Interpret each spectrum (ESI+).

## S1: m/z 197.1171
[91.0541:345] C7H7+ (loss of C4H10O3);
[93.0698:966] C7H9+ (loss of C4H8O3);
[105.0698:598] C8H9+ (loss of C3H8O3);
[107.0854:3291] C8H11+ (loss of C3H6O3);
[109.1011:550] C8H13+ (loss of C3H4O3);
[119.0854:359] C9H11+ (loss of C2H6O3);
[121.0647:393] C8H9O+ (loss of C3H8O2);
[133.1011:3433] C10H13+ (loss of CH2O2 + H2O);
[135.1166:5454] C10H15+ (loss of CH2O3);
[137.0959:409] C9H13O+ (loss of C2H4O2);
[151.1116:554] C10H15O+ (loss of CH2O2);
[161.0960:2949] C11H13O+ (loss of 2 H2O);
[179.1065:10000] C11H15O2+ (loss of H2O);
[197.1170:9878] C11H17O3+ (precursor)
ID: C11H16O3, seen as [M+H]+. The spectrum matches Loliolide, O=C1C=C2C(C)(C)CC(O)CC2(C)O1 (MSI level 2). RT 5.0 min.

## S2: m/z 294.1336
[83.0493:355];
[87.0441:742] C4H7O2+;
[111.0439:352];
[138.0913:1287] C8H12NO+ (loss of C7H8O4);
[139.0389:630] C7H7O3+ (loss of C8H13NO2);
[150.0913:4949] C9H12NO+ (loss of C6H8O4);
[202.1221:894] C13H16NO+ (loss of C2H4O4);
[230.1175:1334] C14H16NO2+ (loss of CH2O2 + H2O);
[248.1273:1115] C14H18NO3+ (loss of CH2O2);
[258.1125:4995] C15H16NO3+ (loss of 2 H2O);
[276.1230:9092] C15H18NO4+ (loss of H2O);
[276.1586:483];
[276.1956:522];
[294.1335:10000] C15H20NO5+ (precursor)
ID: C15H20NO5+; most likely C15H19NO5 as [M+H]+. No structure assigned. RT 5.0 min.

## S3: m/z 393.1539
[227.1075:1102] C15H15O2+ (loss of C5H10O6);
[241.1216:1225] C16H17O2+ (loss of C4H8O6);
[255.1379:1562] C17H19O2+ (loss of C3H6O6);
[269.1173:1256] C17H17O3+ (loss of C3H8O5);
[283.1328:1809] C18H19O3+ (loss of C2H6O5);
[287.1279:1194] C17H19O4+ (loss of C3H6O4);
[301.1438:1697] C18H21O4+ (loss of C2H4O4);
[311.1276:1859] C19H19O4+ (loss of CH6O4);
[329.1383:2725] C19H21O5+ (loss of CH2O2 + H2O);
[347.1495:1754] C19H23O6+ (loss of CH2O2);
[357.1334:2003] C20H21O6+ (loss of 2 H2O);
[357.1709:1470];
[375.1426:4041] C20H23O7+ (loss of H2O);
[393.1532:10000] C20H25O8+ (precursor)
ID: Composition C20H25O8+; not identified further. RT 5.0 min.

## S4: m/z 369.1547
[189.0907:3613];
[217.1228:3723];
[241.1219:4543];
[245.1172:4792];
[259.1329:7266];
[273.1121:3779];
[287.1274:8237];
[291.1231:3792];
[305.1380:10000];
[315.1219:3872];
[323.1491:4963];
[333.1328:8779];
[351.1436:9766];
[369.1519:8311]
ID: Not annotated. RT 5.0 min.

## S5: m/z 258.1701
[97.0637:414];
[123.0804:1255];
[137.0961:514] C9H13O+ (loss of C4H11NO3);
[141.0546:863] C7H9O3+ (loss of C6H15NO);
[153.0911:487] C9H13O2+ (loss of C4H11NO2);
[163.0754:688] C10H11O2+ (loss of C3H13NO2);
[165.0911:910] C10H13O2+ (loss of C3H11NO2);
[181.0861:780] C10H13O3+ (loss of C3H11NO);
[181.1222:983] C11H17O2+ (loss of C2H7NO2);
[183.1016:10000] C10H15O3+ (loss of C3H9NO);
[223.0975:438];
[223.1326:538] C13H19O3+ (loss of H2O + NH3);
[241.1083:759];
[241.1450:2360]
ID: C13H24NO4+; most likely C13H20O4 as [M+NH4]+. No structure assigned. RT 5.0 min.
Possible structures for C13H20O4 [M+NH4]+ (probability): 27% CC(=O)CC1CCC2OC3CC2(COC3C)O1 | 3% C=CCC1(C)OC(=O)C2OC(C)(C)OC2C1C | 70% other

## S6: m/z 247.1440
[148.1119:311];
[159.1165:351];
[174.0914:1350] C11H12NO+ (loss of C3H7NO);
[174.1277:1096] C12H16N+ (loss of C2H3NO2);
[176.1071:363];
[184.1120:328];
[188.1070:373];
[200.0944:346];
[202.1226:10000] C13H16NO+ (loss of CH3NO);
[212.1070:913] C14H14NO+ (loss of H2O + NH3);
[218.1049:322];
[229.1371:337];
[230.1177:3013] C14H16NO2+ (loss of NH3);
[247.1449:6890] C14H19N2O2+ (precursor)
ID: Composition C14H19N2O2+; not identified further. RT 5.0 min.

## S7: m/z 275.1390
[95.0491:415] C6H7O+ (loss of C9H12N2O2);
[122.0600:1099] C7H8NO+ (loss of C8H11NO2);
[138.0549:3586] C7H8NO2+ (loss of C8H11NO);
[138.0912:2598] C8H12NO+ (loss of C7H7NO2);
[150.0914:2048] C9H12NO+ (loss of C6H7NO2);
[154.0864:1379] C8H12NO2+ (loss of C7H7NO);
[159.1170:242] C12H15+ (loss of C3H4N2O3);
[187.1116:266] C13H15O+ (loss of C2H4N2O2);
[229.1199:371];
[230.1169:403] C14H16NO2+ (loss of CH3NO);
[257.0856:300];
[257.1219:261];
[258.1127:3042] C15H16NO3+ (loss of NH3);
[275.1399:10000] C15H19N2O3+ (precursor)
ID: Composition C15H19N2O3+; not identified further. RT 5.1 min.

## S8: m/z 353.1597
[187.1118:3823] C13H15O+ (loss of C5H10O6);
[201.0907:3411] C13H13O2+ (loss of C5H12O5);
[215.1069:3601] C14H15O2+ (loss of C4H10O5);
[229.1223:4746] C15H17O2+ (loss of C3H8O5);
[243.1382:4683] C16H19O2+ (loss of C2H6O5);
[271.1328:5415] C17H19O3+ (loss of CH6O4);
[275.1279:3674] C16H19O4+ (loss of C2H6O3);
[289.1074:3125] C16H17O5+ (loss of C2H8O2);
[289.1432:8530] C17H21O4+ (loss of CH2O2 + H2O);
[307.1541:3660] C17H23O5+ (loss of CH2O2);
[317.1383:7832] C18H21O5+ (loss of 2 H2O);
[335.1120:3572];
[335.1496:8662] C18H23O6+ (loss of H2O);
[353.1587:10000] C18H25O7+ (precursor)
ID: C18H25O7+; most likely C18H24O7 as [M+H]+. No structure assigned. RT 5.1 min.

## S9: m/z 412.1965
[285.1483:2493] C18H21O3+ (loss of C2H9NO5);
[303.1593:2349] C18H23O4+ (loss of C2H7NO4);
[313.1434:4753] C19H21O4+ (loss of CH9NO4);
[331.1171:2576] C18H19O6+ (loss of C2H11NO2);
[331.1541:5981] C19H23O5+ (loss of CH7NO3);
[335.1493:1698] C18H23O6+ (loss of C2H7NO2);
[341.1383:2413] C20H21O5+ (loss of H9NO3);
[349.1274:2401] C18H21O7+ (loss of C2H9NO);
[349.1652:3855] C19H25O6+ (loss of CH5NO2);
[359.1489:6880] C20H23O6+ (loss of 2 H2O + NH3);
[377.1212:3342];
[377.1594:10000] C20H25O7+ (loss of H2O + NH3);
[395.1319:2410];
[395.1761:4316]
ID: C20H30NO8+; most likely C20H26O8 as [M+NH4]+. No structure assigned. RT 5.1 min.

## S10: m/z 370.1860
[229.1223:1841] C15H17O2+ (loss of C3H11NO5);
[243.1382:2148] C16H19O2+ (loss of C2H9NO5);
[271.1328:3042] C17H19O3+ (loss of CH9NO4);
[275.1278:1583] C16H19O4+ (loss of C2H9NO3);
[289.1075:1914] C16H17O5+ (loss of C2H11NO2);
[289.1434:5483] C17H21O4+ (loss of CH7NO3);
[299.1278:1371] C18H19O4+ (loss of H9NO3);
[307.1175:2396] C16H19O6+ (loss of C2H9NO);
[307.1541:3350] C17H23O5+ (loss of CH5NO2);
[317.1384:5015] C18H21O5+ (loss of 2 H2O + NH3);
[335.1118:3154];
[335.1489:10000] C18H23O6+ (loss of H2O + NH3);
[353.1222:2380];
[353.1598:5532] C18H25O7+ (loss of NH3)
ID: C18H28NO7+; most likely C18H24O7 as [M+NH4]+. No structure assigned. RT 5.2 min.

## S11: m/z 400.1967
[179.1667:3152];
[259.1332:2459] C16H19O3+ (loss of C3H11NO5);
[273.1489:2861] C17H21O3+ (loss of C2H9NO5);
[301.1437:4275] C18H21O4+ (loss of CH9NO4);
[305.1388:2203] C17H21O5+ (loss of C2H9NO3);
[319.1178:2692] C17H19O6+ (loss of C2H11NO2);
[319.1547:5931] C18H23O5+ (loss of CH7NO3);
[329.1391:3239] C19H21O5+ (loss of H9NO3);
[337.1284:3761] C17H21O7+ (loss of C2H9NO);
[337.1656:2692] C18H25O6+ (loss of CH5NO2);
[347.1496:6920] C19H23O6+ (loss of 2 H2O + NH3);
[365.1222:4085];
[365.1605:10000] C19H25O7+ (loss of H2O + NH3);
[383.1709:4007] C19H27O8+ (loss of NH3)
ID: Composition C19H30NO8+; not identified further. RT 5.3 min.

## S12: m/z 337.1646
[187.1116:2454] C13H15O+ (loss of C5H10O5);
[203.1067:2546] C13H15O2+ (loss of C5H10O4);
[231.1383:3049] C15H19O2+ (loss of C3H6O4);
[245.1163:2565];
[245.1534:2468] C16H21O2+ (loss of C2H4O4);
[255.1377:3105] C17H19O2+ (loss of CH6O4);
[273.1127:3317] C16H17O4+ (loss of C2H8O2);
[273.1485:4780] C17H21O3+ (loss of CH2O2 + H2O);
[291.1228:3166] C16H19O5+ (loss of C2H6O);
[291.1591:3279] C17H23O4+ (loss of CH2O2);
[301.1433:4952] C18H21O4+ (loss of 2 H2O);
[319.1175:4470];
[319.1546:7318] C18H23O5+ (loss of H2O);
[337.1646:10000] C18H25O6+ (precursor)
ID: Composition C18H25O6+; not identified further. RT 5.3 min.

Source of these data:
Source given for the study: environmental samples
Mass spectrometer: Q Exactive
Study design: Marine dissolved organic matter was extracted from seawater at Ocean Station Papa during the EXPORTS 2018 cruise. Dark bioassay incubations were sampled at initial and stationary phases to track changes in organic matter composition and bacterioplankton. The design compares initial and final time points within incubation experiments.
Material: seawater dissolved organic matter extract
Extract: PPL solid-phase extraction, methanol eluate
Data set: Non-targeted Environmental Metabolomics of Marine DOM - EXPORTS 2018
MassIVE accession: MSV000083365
